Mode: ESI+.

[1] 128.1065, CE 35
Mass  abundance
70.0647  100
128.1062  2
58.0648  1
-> C7H14NO+; most likely C7H13NO as [M+H]+. No structure assigned. tR 4.3 min.
Chance of each structure for C7H13NO [M+H]+: 1-[(2R)-Pyrrolidin-2-yl]propan-2-one, CC(=O)CC1CCCN1: 0.20 | other: 0.80
Peak assignments: 70.0647: C4H8N+ (loss of C3H6O) | 128.1062: precursor

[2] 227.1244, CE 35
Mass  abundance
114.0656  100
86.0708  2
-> Ion formula C8H15N6O2+; adduct and structure open. tR 5.1 min.
Peak assignments: 114.0656: C4H8N3O+

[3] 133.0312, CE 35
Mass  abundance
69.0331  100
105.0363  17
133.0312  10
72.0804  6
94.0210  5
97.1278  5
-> Ion formula C5H9O2S+; adduct and structure open. tR 4.2 min.
Peak assignments: 69.0331: C4H5O+ (loss of CH4OS) | 105.0363: C4H9OS+ (loss of CO) | 133.0312: precursor

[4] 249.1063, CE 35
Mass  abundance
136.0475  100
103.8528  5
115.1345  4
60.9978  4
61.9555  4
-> Ion formula C8H14N6NaO2+; adduct and structure open. This ion alone may not settle the call. tR 5.2 min.
Peak assignments: 136.0475: C4H7N3NaO+

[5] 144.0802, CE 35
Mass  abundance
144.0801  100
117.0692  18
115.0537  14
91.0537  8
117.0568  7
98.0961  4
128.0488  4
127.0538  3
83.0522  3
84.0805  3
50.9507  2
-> Ion formula C10H10N+; adduct and structure open. tR 4.0 min.
Peak assignments: 91.0537: C7H7+ (loss of C3H3N) | 115.0537: C9H7+ (loss of CH3N) | 117.0568: C8H7N+• | 117.0692: C9H9+ (loss of HCN) | 127.0538: C10H7+ (loss of NH3) | 128.0488: C9H6N+ (loss of CH4) | 144.0801: precursor

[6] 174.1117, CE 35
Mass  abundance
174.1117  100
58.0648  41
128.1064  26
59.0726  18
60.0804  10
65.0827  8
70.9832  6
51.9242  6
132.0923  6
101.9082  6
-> Ion formula C8H16NO3+; adduct and structure open. tR 5.7 min.
Chance of each structure: 5-oxo-2-(trimethylazaniumyl)pentanoate, C[N+](C)(C)C(CCC=O)C(=O)[O-] as [M+H]+: 0.08 | C[N+](C)(C)CC(=O)CCC(=O)O as [M]+ (in silico): 0.03 | other: 0.89
Peak assignments: 58.0648: C3H8N+ | 60.0804: C3H10N+ | 128.1064: C7H14NO+ (loss of CH2O2) | 174.1117: precursor

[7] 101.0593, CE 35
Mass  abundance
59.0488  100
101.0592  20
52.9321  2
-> Ion formula C5H9O2+; adduct and structure open. Possibly formed in the source. tR 4.1 min.
Peak assignments: 59.0488: C3H7O+ (loss of C2H2O) | 101.0592: precursor

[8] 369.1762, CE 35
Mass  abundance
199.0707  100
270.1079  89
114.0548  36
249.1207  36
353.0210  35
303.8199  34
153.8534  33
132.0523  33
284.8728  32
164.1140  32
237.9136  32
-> No confident match or formula. tR 5.9 min.

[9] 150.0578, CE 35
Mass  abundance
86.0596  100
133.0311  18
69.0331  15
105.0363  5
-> C5H12NO2S+; most likely C5H11NO2S as [M+H]+. No structure assigned. tR 4.2 min.
Chance of each structure for C5H11NO2S [M+H]+: 4-methylsulfinylbutanamide, CS(=O)CCCC(N)=O: 0.11 | other: 0.89
Peak assignments: 69.0331: C4H5O+ (loss of CH7NOS) | 86.0596: C4H8NO+ (loss of CH4OS) | 105.0363: C4H9OS+ (loss of CH3NO) | 133.0311: C5H9O2S+ (loss of NH3)

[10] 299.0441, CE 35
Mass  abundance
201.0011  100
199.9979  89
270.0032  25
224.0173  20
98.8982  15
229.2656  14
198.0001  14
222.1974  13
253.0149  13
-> No annotation. tR 4.5 min.

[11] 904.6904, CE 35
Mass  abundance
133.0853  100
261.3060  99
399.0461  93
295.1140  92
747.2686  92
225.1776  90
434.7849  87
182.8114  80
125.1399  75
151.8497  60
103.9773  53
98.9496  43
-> Unknown. tR 4.6 min.

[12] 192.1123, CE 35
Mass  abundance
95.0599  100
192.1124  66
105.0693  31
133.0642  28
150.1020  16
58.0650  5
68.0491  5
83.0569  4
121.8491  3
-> C10H14N3O+; most likely C10H13N3O as [M+H]+. No structure assigned. tR 4.8 min.
Chance of each structure for C10H13N3O [M+H]+: N-[2-(1H-imidazol-5-yl)ethyl]pent-4-ynamide, C#CCCC(=O)NCCc1cnc[nH]1: 0.34 | 3-[2-(1H-imidazol-5-yl)ethylamino]cyclopent-2-en-1-one, O=C1C=C(NCCc2cnc[nH]2)CC1: 0.08 | other: 0.58
Peak assignments: 58.0650: C3H8N+ | 68.0491: C4H6N+ | 95.0599: C5H7N2+ (loss of C5H7NO) | 105.0693: C8H9+ (loss of C2H5N3O) | 133.0642: C9H9O+ (loss of CH5N3) | 150.1020: C8H12N3+ (loss of C2H2O) | 192.1124: precursor

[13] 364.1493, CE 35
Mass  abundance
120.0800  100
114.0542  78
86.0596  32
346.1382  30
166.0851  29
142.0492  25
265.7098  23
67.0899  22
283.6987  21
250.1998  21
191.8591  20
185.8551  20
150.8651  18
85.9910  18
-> C17H22N3O6+; most likely C17H21N3O6 as [M+H]+. No structure assigned. tR 6.0 min.
Chance of each structure for C17H21N3O6 [M+H]+: O=CN1CC(O)CC1C(=O)NCC(=O)NC(Cc1ccccc1)C(=O)O (in silico): 0.19 | other: 0.81
Peak assignments: 86.0596: C4H8NO+ | 114.0542: C5H8NO2+ | 120.0800: C8H10N+ | 142.0492: C6H8NO3+ | 166.0851: C9H12NO2+ | 346.1382: C17H20N3O5+ (loss of H2O)

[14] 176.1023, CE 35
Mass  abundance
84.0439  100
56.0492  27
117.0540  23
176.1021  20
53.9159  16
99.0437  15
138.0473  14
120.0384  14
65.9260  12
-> C6H14N3O3+; most likely C6H13N3O3 as [M+H]+. No structure assigned. tR 6.0 min.
Chance of each structure for C6H13N3O3 [M+H]+: COC(=O)CC(O)CN=C(N)N (in silico): 0.13 | other: 0.87
Peak assignments: 56.0492: C3H6N+ | 84.0439: C4H6NO+ (loss of C2H8N2O2) | 99.0437: C5H7O2+ (loss of CH7N3O) | 117.0540: C5H9O3+ (loss of CH5N3) | 176.1021: precursor

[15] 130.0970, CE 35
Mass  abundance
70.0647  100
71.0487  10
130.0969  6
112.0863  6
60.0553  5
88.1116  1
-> C5H12N3O+; most likely C5H11N3O as [M+H]+. No structure assigned. tR 6.2 min.
Chance of each structure for C5H11N3O [M+H]+: 4-guanidinobutanal, N=C(N)NCCCC=O: 0.30 | 2-hydroxypyrrolidine-1-carboximidamide, N=C(N)N1CCCC1O: 0.15 | other: 0.55
Peak assignments: 70.0647: C4H8N+ (loss of CH4N2O) | 71.0487: C4H7O+ (loss of CH5N3) | 112.0863: C5H10N3+ (loss of H2O) | 130.0969: precursor

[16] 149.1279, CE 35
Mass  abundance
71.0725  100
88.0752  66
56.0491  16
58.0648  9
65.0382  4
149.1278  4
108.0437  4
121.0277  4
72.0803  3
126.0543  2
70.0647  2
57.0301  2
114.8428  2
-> Ion formula C6H17N2O2+; adduct and structure open. tR 6.2 min.
Peak assignments: 56.0491: C3H6N+ (loss of C3H11NO2) | 58.0648: C3H8N+ (loss of C3H9NO2) | 65.0382: C5H5+ (loss of CH12N2O2) | 88.0752: C4H10NO+ (loss of C2H7NO) | 149.1278: precursor

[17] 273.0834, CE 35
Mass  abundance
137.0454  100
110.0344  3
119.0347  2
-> Ion formula C10H9N8O2+; adduct and structure open. Likely class: Imidazopyrimidines. tR 5.1 min.
Peak assignments: 137.0454: C5H5N4O+

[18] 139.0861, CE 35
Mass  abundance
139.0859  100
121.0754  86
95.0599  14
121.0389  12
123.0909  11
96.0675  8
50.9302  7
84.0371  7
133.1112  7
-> C7H11N2O+; most likely C7H10N2O as [M+H]+. No structure assigned. tR 5.0 min.
Peak assignments: 95.0599: C5H7N2+ (loss of C2H4O) | 121.0754: C7H9N2+ (loss of H2O) | 139.0859: precursor

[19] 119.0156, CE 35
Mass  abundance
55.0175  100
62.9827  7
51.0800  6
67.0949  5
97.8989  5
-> Ion formula C4H7O2S+; adduct and structure open. tR 4.1 min.
Peak assignments: 55.0175: C3H3O+ (loss of CH4OS)

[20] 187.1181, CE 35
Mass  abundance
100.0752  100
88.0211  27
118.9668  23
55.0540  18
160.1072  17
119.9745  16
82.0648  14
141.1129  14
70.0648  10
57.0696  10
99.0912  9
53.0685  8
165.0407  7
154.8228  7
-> Ion formula C7H15N4O2+; adduct and structure open. tR 5.9 min.
Peak assignments: 55.0540: C4H7+ | 57.0696: C4H9+ | 70.0648: C4H8N+ | 82.0648: C5H8N+ | 99.0912: C5H11N2+ (loss of C2H4N2O2) | 100.0752: C5H10NO+ (loss of C2H5N3O) | 141.1129: C6H13N4+ (loss of CH2O2) | 160.1072: C6H14N3O2+ (loss of HCN)

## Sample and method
Source: Homo sapiens
MS platform: Obitrap ID-X Tribrid
Material: tibial bone
Decomposition stage: Fresh
Time: 2-10 days (fresh, pre-placement)
Method: HILIC, positive ESI, metabolomics
Clinical group: deceased body donor
Data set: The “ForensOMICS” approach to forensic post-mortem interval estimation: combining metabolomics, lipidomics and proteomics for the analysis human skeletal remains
